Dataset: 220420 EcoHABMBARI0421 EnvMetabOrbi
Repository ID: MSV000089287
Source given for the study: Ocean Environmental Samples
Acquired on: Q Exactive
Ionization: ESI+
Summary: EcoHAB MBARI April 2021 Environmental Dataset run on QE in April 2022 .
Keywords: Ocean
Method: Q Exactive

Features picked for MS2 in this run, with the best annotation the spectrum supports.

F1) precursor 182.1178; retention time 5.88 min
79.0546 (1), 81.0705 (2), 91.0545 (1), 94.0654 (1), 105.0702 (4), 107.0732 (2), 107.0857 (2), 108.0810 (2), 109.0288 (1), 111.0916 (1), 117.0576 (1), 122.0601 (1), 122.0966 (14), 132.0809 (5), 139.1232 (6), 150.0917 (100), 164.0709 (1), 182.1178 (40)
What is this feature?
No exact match. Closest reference: 5-acetyl-2,6-dimethyl-2,3-dihydro-1H-pyridin-4-one, CC(=O)C1=C(C)NC(C)CC1=O ([M+H]+ 168.1019), shifted by +14.0157 (+CH2). Likely C10H15NO2, observed as [M+H]+. Suggests one more CH2 (methylated form or homolog). The scaffold is a hypothesis.
Peaks:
- 79.0546 C6H7+ loss of C4H9NO2
- 81.0705 C6H9+ loss of C4H7NO2
- 91.0545 C7H7+ loss of C3H9NO2
- 94.0654 C6H8N+ loss of C4H8O2
- 105.0702 C8H9+ loss of C2H7NO2
- 108.0810 C7H10N+ loss of C3H6O2
- 122.0601 C7H8NO+ loss of C3H8O
- 122.0966 C8H12N+ loss of C2H4O2
- 132.0809 C9H10N+ loss of CH6O2
- 150.0917 C9H12NO+ loss of CH4O
- 182.1178 C10H16NO2+ (precursor)

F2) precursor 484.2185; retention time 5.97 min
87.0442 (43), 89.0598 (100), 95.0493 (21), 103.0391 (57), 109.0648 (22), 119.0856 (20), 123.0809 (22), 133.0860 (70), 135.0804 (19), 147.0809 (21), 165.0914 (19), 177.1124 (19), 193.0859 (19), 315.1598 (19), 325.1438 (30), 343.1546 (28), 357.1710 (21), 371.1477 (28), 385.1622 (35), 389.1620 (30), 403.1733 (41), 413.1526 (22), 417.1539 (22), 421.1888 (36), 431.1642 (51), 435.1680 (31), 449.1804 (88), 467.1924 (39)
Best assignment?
Likely formula C23H30O10 ([M+NH4]+, ion C23H34NO10+). (p = 0.97).
Peaks:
- 87.0442 C4H7O2+
- 89.0598 C4H9O2+
- 95.0493 C6H7O+
- 103.0391 C4H7O3+
- 109.0648 C7H9O+
- 119.0856 C9H11+
- 123.0809 C8H11O+
- 133.0860 C6H13O3+
- 135.0804 C9H11O+
- 147.0809 C10H11O+
- 165.0914 C10H13O2+
- 177.1124 C8H17O4+
- 193.0859 C11H13O3+
- 315.1598 C19H23O4+ loss of C4H11NO6
- 325.1438 C20H21O4+ loss of C3H13NO6
- 343.1546 C20H23O5+ loss of C3H11NO5
- 357.1710 C21H25O5+ loss of C2H9NO5
- 417.1539 C22H25O8+ loss of CH9NO2
- 449.1804 C23H29O9+ loss of H2O + NH3
- 467.1924 C23H31O10+ loss of NH3

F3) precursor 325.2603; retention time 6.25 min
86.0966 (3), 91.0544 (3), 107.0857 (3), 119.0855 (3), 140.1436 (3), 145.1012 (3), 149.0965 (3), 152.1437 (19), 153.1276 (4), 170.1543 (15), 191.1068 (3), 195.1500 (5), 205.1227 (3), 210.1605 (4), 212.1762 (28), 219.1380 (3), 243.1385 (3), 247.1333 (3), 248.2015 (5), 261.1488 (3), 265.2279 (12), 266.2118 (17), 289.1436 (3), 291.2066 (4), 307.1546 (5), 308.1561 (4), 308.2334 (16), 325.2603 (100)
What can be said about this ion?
The ion is C17H33N4O2+. (p = 0.98).
Peaks:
- 86.0966 C5H12N+
- 91.0544 C7H7+
- 107.0857 C8H11+
- 119.0855 C9H11+
- 140.1436 C9H18N+ loss of C8H15N3O2
- 145.1012 C11H13+ loss of C6H20N4O2
- 149.0965 C10H13O+ loss of C7H20N4O
- 152.1437 C10H18N+ loss of C7H15N3O2
- 153.1276 C10H17O+ loss of C7H16N4O
- 170.1543 C10H20NO+ loss of C7H13N3O
- 195.1500 C11H19N2O+ loss of C6H14N2O
- 210.1605 C11H20N3O+ loss of C6H13NO
- 212.1762 C11H22N3O+ loss of C6H11NO
- 248.2015 C16H26NO+ loss of CH7N3O
- 265.2279 C16H29N2O+ loss of CH4N2O
- 266.2118 C16H28NO2+ loss of CH5N3
- 308.2334 C17H30N3O2+ loss of NH3
- 325.2603 C17H33N4O2+ (precursor)
